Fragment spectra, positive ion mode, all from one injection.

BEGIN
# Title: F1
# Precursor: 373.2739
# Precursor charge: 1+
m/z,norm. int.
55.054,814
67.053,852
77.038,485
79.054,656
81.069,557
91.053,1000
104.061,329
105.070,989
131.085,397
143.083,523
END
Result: Level 3: related to the [M+H-H2O]+ ion of Iloprost, CC#CCC(C)C(O)C=CC1C(O)CC2CC(=CCCCC(=O)O)CC21, with +C2H6 (+30.0470 Da). That gives C24H37O3+. Treat the relationship as a lead only. RT 1.9 min.
Assigned peaks: 55.054 C4H7+; 67.053 C5H7+; 79.054 C6H7+; 81.069 C6H9+; 91.053 C7H7+; 105.070 C8H9+; 131.085 C10H11+

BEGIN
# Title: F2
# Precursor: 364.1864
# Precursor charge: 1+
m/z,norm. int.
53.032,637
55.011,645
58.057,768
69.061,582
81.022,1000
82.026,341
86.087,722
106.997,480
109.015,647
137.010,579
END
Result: Unknown. RT 1.5 min.

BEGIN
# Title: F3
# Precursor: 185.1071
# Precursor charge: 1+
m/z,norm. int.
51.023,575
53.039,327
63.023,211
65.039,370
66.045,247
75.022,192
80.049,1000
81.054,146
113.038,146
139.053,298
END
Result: C12H13N2+; most likely C12H12N2 as [M+H]+. No structure assigned. (p = 0.97). RT 1.8 min.
Assigned peaks: 51.023 C4H3+; 53.039 C4H5+; 63.023 C5H3+; 65.039 C5H5+; 80.049 C5H6N+; 113.038 C9H5+; 139.053 C11H7+

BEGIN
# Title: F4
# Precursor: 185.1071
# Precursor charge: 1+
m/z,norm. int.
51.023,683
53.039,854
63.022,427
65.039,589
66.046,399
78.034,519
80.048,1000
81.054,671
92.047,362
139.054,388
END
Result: C12H13N2+; most likely C12H12N2 as [M+H]+. No structure assigned. (p = 0.97). RT 1.8 min.
Assigned peaks: 51.023 C4H3+; 53.039 C4H5+; 63.022 C5H3+; 65.039 C5H5+; 78.034 C5H4N+; 80.048 C5H6N+; 139.054 C11H7+

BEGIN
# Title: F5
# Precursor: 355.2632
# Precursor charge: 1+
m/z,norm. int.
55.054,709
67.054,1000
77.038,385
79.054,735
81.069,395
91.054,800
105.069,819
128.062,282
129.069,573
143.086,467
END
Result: The ion is best explained as C24H35O2+. RT 1.8 min.
Assigned peaks: 55.054 C4H7+; 67.054 C5H7+; 77.038 C6H5+; 79.054 C6H7+; 81.069 C6H9+; 91.054 C7H7+; 105.069 C8H9+; 129.069 C10H9+; 143.086 C11H11+

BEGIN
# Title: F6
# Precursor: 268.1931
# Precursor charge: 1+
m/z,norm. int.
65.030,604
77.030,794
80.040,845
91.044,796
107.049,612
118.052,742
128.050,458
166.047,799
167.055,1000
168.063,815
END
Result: No confident match or formula. RT 1.9 min.

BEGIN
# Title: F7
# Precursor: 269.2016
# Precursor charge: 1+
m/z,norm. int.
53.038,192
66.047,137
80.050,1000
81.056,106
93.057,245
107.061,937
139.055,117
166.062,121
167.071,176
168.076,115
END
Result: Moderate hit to 6PPD, CC(C)CC(C)Nc1ccc(Nc2ccccc2)cc1; C18H24N2 as [M+H]+. The formula is firmer than the structure. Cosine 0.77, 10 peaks. RT 1.8 min.
Assigned peaks: 53.038 C4H5+; 80.050 C5H6N+; 107.061 C6H7N2+; 139.055 C11H7+

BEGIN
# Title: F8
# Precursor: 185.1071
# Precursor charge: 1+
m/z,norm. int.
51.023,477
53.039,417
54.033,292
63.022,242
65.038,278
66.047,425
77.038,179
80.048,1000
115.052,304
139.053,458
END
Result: C12H13N2+; most likely C12H12N2 as [M+H]+. No structure assigned. (p = 0.96). RT 1.8 min.
Assigned peaks: 51.023 C4H3+; 53.039 C4H5+; 54.033 C3H4N+; 63.022 C5H3+; 65.038 C5H5+; 77.038 C6H5+; 80.048 C5H6N+; 115.052 C9H7+; 139.053 C11H7+

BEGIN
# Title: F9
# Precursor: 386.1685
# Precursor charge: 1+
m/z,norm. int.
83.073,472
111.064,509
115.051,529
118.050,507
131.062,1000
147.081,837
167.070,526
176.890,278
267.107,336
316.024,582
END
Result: Unassigned. RT 1.5 min.

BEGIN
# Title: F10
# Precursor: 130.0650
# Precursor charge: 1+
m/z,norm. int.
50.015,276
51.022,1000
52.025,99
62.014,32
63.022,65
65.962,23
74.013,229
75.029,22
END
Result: C9H7N, seen as [M+H]+. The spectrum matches Quinoline, c1ccc2ncccc2c1 (MSI level 2). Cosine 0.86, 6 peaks. RT 1.4 min.
Assigned peaks: 51.022 C4H3+; 63.022 C5H3+

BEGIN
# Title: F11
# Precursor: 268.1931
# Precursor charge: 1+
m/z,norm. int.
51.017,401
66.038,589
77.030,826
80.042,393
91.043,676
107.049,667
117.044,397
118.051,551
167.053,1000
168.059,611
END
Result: Not annotated. RT 1.9 min.

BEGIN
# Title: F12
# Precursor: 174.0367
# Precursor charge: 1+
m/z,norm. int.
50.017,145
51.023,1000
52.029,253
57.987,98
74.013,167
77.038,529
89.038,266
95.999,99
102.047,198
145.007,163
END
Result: Precursor ion composition C10H8NS+; no structure assigned. RT 1.5 min.
Assigned peaks: 51.023 C4H3+; 77.038 C6H5+; 89.038 C7H5+

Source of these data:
Organism: Antarctic bacteria
Mass spectrometer: Agilent QTOF
Preparation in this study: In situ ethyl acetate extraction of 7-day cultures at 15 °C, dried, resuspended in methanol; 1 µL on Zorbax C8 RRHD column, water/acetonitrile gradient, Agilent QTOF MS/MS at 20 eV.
Sample metadata: medium: M1
Study: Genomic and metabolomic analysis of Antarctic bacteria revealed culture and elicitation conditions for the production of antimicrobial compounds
